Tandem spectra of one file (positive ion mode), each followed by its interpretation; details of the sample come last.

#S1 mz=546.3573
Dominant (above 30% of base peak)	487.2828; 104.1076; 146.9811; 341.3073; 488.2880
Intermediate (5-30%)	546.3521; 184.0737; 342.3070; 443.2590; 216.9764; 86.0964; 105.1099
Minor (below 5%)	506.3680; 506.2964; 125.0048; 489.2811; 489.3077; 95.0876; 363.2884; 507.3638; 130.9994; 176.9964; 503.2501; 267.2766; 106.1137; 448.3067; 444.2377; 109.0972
Ion formula C26H54NNaO7P+; adduct and structure open. Class: Glycerophospholipids. RT 7.4 min.
Peak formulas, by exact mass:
86.0964: C5H12N+
104.1076: C5H14NO+
146.9811: C2H5NaO4P+
487.2828: C23H45NaO7P+
546.3521: precursor

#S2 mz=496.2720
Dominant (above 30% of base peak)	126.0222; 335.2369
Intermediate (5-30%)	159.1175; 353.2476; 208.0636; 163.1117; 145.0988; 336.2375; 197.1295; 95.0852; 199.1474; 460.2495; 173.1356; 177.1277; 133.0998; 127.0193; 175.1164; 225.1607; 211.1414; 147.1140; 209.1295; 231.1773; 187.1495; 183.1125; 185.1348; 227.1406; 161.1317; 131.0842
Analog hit: taurohyocholic acid | CC(CCC(=O)NCCS(=O)(=O)O)C1CCC2C3C(O)C(O)C4CC(O)CCC4(C)C3CCC12C | [M+H-H2O]+ | delta -2.0157 | -H2. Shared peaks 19, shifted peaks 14. That gives C26H42NO6S+. The link is tentative. RT 4.4 min.
Peak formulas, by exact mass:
126.0222: C2H8NO3S+
131.0842: C10H11+
133.0998: C10H13+
159.1175: C12H15+
161.1317: C12H17+
173.1356: C10H21S+
177.1277: C12H17O+
185.1348: C11H21S+
199.1474: C15H19+
208.0636: C7H14NO4S+
335.2369: C24H31O+
353.2476: C24H33O2+
460.2495: C26H38NO4S+

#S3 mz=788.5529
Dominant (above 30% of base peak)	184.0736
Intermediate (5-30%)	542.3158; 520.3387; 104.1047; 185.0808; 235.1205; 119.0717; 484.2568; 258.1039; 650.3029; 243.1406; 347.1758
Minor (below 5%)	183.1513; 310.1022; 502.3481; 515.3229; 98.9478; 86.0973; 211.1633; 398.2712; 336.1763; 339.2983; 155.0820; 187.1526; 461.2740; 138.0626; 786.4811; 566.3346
Level 3: PC O-38:8 | C46H78NO7P | [M+H]+. RT 6.4 min.
Peak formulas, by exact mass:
86.0973: C5H12N+
155.0820: C5H16O3P+
185.0808: C9H13O4+
336.1763: C25H22N+
347.1758: C20H28O3P+
398.2712: C25H36NO3+
520.3387: C26H51NO7P+
542.3158: C32H47O5P+•

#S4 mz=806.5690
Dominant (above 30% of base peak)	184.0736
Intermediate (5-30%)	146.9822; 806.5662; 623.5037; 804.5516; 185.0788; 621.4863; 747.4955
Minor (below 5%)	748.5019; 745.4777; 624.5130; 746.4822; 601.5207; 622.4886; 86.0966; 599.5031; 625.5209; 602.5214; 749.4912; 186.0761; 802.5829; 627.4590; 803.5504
Likely formula C46H80NO8P ([M+H]+, ion C46H81NO8P+). Class: Glycerophospholipids. RT 8.3 min.
Peak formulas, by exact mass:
747.4955: C43H72O8P+
806.5662: precursor

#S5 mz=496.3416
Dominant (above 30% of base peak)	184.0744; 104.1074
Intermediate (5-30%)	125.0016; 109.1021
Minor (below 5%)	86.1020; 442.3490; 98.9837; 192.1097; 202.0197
LPC 16:0, C24H50NO7P, [M+H]+; lysophosphatidylcholine by its class-specific fragments. RT 7.2 min.
Peak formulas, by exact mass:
98.9837: H4O4P+
104.1074: C5H14NO+
109.1021: C8H13+

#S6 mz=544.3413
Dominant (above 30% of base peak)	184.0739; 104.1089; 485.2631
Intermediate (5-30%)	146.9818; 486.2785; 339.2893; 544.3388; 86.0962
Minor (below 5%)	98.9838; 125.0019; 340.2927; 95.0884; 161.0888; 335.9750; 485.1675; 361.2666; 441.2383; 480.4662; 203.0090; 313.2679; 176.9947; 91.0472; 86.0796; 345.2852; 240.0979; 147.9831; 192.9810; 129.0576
Ion formula C26H52NNaO7P+; adduct and structure open. Class: Glycerophospholipids. RT 6.8 min.
Peak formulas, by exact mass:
86.0962: C5H12N+
146.9818: C2H5NaO4P+
485.2631: C23H43NaO7P+
544.3388: precursor

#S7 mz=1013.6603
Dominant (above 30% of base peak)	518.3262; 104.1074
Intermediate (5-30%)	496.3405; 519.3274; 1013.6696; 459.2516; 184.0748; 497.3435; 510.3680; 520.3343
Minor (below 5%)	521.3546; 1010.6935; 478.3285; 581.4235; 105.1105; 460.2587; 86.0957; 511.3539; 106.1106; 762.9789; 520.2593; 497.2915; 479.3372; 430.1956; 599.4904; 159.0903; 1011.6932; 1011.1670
Ion formula C48H100N2NaO14P2+; adduct and structure open. Class: Glycerophospholipids. RT 6.7 min.
Peak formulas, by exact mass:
104.1074: C5H14NO+

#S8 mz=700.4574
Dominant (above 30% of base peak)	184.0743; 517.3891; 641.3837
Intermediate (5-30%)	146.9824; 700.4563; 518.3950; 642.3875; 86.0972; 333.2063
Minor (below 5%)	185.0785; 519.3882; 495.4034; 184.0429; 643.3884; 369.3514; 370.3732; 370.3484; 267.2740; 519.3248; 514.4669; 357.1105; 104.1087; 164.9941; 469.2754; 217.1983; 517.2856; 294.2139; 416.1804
Ion formula C35H68NNaO9P+; adduct and structure open. Class: Glycerophospholipids. RT 8.7 min.
Peak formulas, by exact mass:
86.0972: C5H12N+
146.9824: C2H5NaO4P+
333.2063: C20H29O4+
700.4563: precursor

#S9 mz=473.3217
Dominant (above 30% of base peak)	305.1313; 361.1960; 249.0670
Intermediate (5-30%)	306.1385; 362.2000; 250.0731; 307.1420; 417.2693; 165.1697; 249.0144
Likely formula C29H45O3P ([M+H]+, ion C29H46O3P+). Class: Benzene and substituted derivatives. RT 9.5 min.
Peak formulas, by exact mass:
249.0670: C13H14O3P+
305.1313: C17H22O3P+
306.1385: C17H23O3P+•
Structure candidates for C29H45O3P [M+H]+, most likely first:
CC(C)(C)c1ccc(OP(C)(=O)Oc2ccc(C(C)(C)C)cc2C(C)(C)C)c(C(C)(C)C)c1 25%
bis(2,4-ditert-butylphenyl) methyl phosphite, COP(Oc1ccc(C(C)(C)C)cc1C(C)(C)C)Oc1ccc(C(C)(C)C)cc1C(C)(C)C 14%
Cc1cc(C(C)(C)C)c(OP(O)Oc2ccc(C(C)(C)C)cc2C(C)(C)C)c(C(C)(C)C)c1 11%
not listed 50%

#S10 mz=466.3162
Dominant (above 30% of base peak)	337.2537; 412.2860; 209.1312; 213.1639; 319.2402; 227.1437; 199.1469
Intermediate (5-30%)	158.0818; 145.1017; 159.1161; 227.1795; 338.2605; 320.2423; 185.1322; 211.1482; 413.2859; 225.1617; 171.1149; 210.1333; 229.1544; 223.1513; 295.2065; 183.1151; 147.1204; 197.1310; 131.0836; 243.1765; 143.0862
Putatively glycocholic acid (C26H43NO6, [M+H]+): CC(CCC(=O)NCC(=O)O)C1CCC2C3C(O)CC4CC(O)CCC4(C)C3CC(O)C12C. (Lipids and lipid-like molecules / Steroids and steroid derivatives). RT 4.9 min.
Peak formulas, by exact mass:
143.0862: C11H11+
145.1017: C11H13+
158.0818: C7H12NO3+ from *C(C)CCC(=O)NCC(=O)O
159.1161: C12H15+
185.1322: C14H17+
197.1310: C15H17+
199.1469: C15H19+
209.1312: C16H17+
211.1482: C16H19+
213.1639: C16H21+
227.1437: C16H19O+
227.1795: C17H23+
319.2402: C24H31+
337.2537: C24H33O+
412.2860: C26H38NO3+

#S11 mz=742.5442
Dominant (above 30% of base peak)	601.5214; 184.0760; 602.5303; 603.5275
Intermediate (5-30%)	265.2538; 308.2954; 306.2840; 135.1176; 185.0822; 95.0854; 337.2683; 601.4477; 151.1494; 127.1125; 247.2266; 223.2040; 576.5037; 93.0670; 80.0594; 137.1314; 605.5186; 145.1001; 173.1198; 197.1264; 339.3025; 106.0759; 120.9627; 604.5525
Ion formula C41H77NO8P+; adduct and structure open. Class: Glycerophospholipids. RT 8.5 min.
Peak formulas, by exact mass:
95.0854: C7H11+
127.1125: C8H15O+
135.1176: C10H15+
137.1314: C10H17+
145.1001: C11H13+
223.2040: C15H27O+
247.2266: C14H31O3+
265.2538: C18H33O+
308.2954: C20H38NO+
339.3025: C25H39+
601.5214: C39H69O4+

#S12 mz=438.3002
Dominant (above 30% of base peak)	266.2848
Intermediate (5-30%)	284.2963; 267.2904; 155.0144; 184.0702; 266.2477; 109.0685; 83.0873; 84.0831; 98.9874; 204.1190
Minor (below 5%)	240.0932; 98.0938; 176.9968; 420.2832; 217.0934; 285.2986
[M+H]+ of C21H44NO6P. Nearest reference: LPE O-16:1; the fit is partial. The chain is known only by its carbons and double bonds. Class: ether lysophosphatidylethanolamine. RT 6.8 min.
Peak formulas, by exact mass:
266.2848: C18H36N+
284.2963: C18H38NO+

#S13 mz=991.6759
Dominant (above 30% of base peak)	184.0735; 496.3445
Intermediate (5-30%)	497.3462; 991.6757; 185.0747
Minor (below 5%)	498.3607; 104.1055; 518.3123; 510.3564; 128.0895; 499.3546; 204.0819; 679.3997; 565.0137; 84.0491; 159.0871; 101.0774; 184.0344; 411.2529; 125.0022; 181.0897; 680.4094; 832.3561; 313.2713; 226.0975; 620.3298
Ion formula C48H101N2O14P2+; adduct and structure open. Class: Glycerophospholipids. RT 6.6 min.

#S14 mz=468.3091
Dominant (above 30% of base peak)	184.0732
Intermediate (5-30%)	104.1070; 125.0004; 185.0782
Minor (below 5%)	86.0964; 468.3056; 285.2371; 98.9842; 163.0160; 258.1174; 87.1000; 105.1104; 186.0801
[M+H]+ of LPC 14:0, C22H46NO7P (rule-based lipid annotation). Branching and the place of the chain on the backbone are not determined. RT 6.1 min.
Peak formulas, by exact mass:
86.0964: C5H12N+
104.1070: C5H14NO+
125.0004: C2H6O4P+
468.3056: precursor

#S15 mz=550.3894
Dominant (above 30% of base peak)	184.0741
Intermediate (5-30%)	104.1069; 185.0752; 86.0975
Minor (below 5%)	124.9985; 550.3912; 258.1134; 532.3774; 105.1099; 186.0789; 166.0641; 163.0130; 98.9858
[M+H]+ of LPC 20:1, C28H56NO7P. RT 7.5 min.
Peak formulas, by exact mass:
86.0975: C5H12N+
104.1069: C5H14NO+
124.9985: C2H6O4P+
550.3912: precursor

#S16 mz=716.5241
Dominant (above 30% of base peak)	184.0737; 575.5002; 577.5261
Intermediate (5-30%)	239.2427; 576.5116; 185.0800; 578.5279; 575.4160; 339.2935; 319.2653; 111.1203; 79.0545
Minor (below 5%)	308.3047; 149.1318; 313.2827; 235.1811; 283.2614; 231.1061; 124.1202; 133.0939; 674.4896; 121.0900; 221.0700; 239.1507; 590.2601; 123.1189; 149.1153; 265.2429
Ion formula C39H75NO8P+; adduct and structure open. Class: Glycerophospholipids. RT 8.0 min.
Peak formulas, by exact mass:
79.0545: C6H7+
149.1318: C11H17+
283.2614: C18H35O2+
319.2653: C21H35O2+
575.5002: C37H67O4+
576.5116: C33H71NO4P+

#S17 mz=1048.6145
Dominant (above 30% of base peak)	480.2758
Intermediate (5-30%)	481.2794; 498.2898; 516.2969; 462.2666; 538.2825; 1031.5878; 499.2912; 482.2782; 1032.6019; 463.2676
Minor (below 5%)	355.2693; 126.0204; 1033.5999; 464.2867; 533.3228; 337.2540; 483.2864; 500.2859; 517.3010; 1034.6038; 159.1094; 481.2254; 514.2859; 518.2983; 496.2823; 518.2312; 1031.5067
Ion formula C52H94N3O14S2+; adduct and structure open. Another ion of the same compound would help confirm this. RT 4.3 min.
Peak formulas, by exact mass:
1031.5878: C52H91N2O14S2+

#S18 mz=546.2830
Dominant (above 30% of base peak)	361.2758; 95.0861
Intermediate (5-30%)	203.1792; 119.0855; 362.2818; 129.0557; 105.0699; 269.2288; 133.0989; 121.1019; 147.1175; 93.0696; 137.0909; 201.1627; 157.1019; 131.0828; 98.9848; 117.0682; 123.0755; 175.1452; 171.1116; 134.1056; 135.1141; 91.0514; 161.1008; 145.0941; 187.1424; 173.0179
Ion formula C26H45NO9P+; adduct and structure open. Class: Glycerophospholipids. RT 6.3 min.
Peak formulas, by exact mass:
93.0696: C7H9+
95.0861: C7H11+
98.9848: H4O4P+
105.0699: C8H9+
119.0855: C9H11+
121.1019: C9H13+
129.0557: C6H9O3+
147.1175: C11H15+
157.1019: C12H13+
201.1627: C15H21+
203.1792: C15H23+
361.2758: C23H37O3+

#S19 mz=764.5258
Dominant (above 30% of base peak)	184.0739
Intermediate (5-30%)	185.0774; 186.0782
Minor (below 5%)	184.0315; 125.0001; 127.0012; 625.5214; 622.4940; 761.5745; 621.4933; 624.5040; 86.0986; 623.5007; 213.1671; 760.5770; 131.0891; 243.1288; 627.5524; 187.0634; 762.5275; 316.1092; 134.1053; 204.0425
Ion formula C43H75NO8P+; adduct and structure open. Class: Glycerophospholipids. RT 8.5 min.

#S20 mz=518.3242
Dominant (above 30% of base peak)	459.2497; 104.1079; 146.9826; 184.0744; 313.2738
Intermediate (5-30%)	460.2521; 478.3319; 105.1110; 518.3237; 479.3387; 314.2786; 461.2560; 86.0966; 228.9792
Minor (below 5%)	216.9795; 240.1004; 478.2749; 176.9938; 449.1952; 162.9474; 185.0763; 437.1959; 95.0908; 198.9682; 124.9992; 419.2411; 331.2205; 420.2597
Tentative: LPC 16:0 (C24H50NO7P, [M+Na]+). Class: lysophosphatidylcholine. RT 6.7 min.
Peak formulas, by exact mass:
86.0966: C5H12N+
104.1079: C5H14NO+
146.9826: C2H5NaO4P+
313.2738: C19H37O3+
459.2497: C21H41NaO7P+
518.3237: precursor

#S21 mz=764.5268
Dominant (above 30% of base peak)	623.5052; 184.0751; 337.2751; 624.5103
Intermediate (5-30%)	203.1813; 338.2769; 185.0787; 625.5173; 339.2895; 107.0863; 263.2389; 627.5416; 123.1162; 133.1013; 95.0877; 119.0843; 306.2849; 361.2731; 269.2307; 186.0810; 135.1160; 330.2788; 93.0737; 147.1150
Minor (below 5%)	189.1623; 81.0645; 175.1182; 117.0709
Ion formula C43H75NO8P+; adduct and structure open. Class: Glycerophospholipids. RT 9.5 min.
Peak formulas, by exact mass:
107.0863: C8H11+
117.0709: C9H9+
119.0843: C9H11+
123.1162: C9H15+
133.1013: C10H13+
135.1160: C10H15+
189.1623: C14H21+
330.2788: C22H36NO+
337.2751: C21H37O3+
339.2895: C21H39O3+
361.2731: C23H37O3+
623.5052: C41H67O4+
625.5173: C41H69O4+

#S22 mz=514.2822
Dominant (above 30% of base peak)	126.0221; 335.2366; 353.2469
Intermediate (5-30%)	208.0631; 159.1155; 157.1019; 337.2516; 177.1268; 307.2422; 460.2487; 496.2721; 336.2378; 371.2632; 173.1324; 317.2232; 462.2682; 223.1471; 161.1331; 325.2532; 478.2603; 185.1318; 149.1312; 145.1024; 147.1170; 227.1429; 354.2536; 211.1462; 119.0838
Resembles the [M+H-H2O]+ spectrum of taurohyocholic acid (CC(CCC(=O)NCCS(=O)(=O)O)C1CCC2C3C(O)C(O)C4CC(O)CCC4(C)C3CCC12C, m/z 498.2884); the precursor differs by +O. (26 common, 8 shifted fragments) That gives C26H44NO7S+. The formula is firmer than the structure. RT 4.4 min.
Peak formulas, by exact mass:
126.0221: C2H8NO3S+
147.1170: C11H15+
149.1312: C11H17+
157.1019: C12H13+
159.1155: C12H15+
161.1331: C12H17+
173.1324: C13H17+
177.1268: C12H17O+
185.1318: C14H17+
208.0631: C7H14NO4S+
211.1462: C16H19+
223.1471: C17H19+
227.1429: C16H19O+
335.2366: C24H31O+
337.2516: C24H33O+
353.2469: C24H33O2+
478.2603: C26H40NO5S+
496.2721: C26H42NO6S+

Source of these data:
Sample origin: Mus musculus
MS platform: maXis
Preparation in this study: Frozen tissue extracted with methanol-water (7:3), sulfadimethoxine internal standard; reverse phase C18 LC, ESI positive, maXis Impact HD QTOF.
Extract: methanol-water (7:3)
Treatment: gavage of Glycocholic acid
Background: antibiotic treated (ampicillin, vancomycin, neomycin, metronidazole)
Material: blood
Health: healthy
Method: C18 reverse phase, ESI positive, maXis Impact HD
Dataset: Antibiotic Mice All Tissue
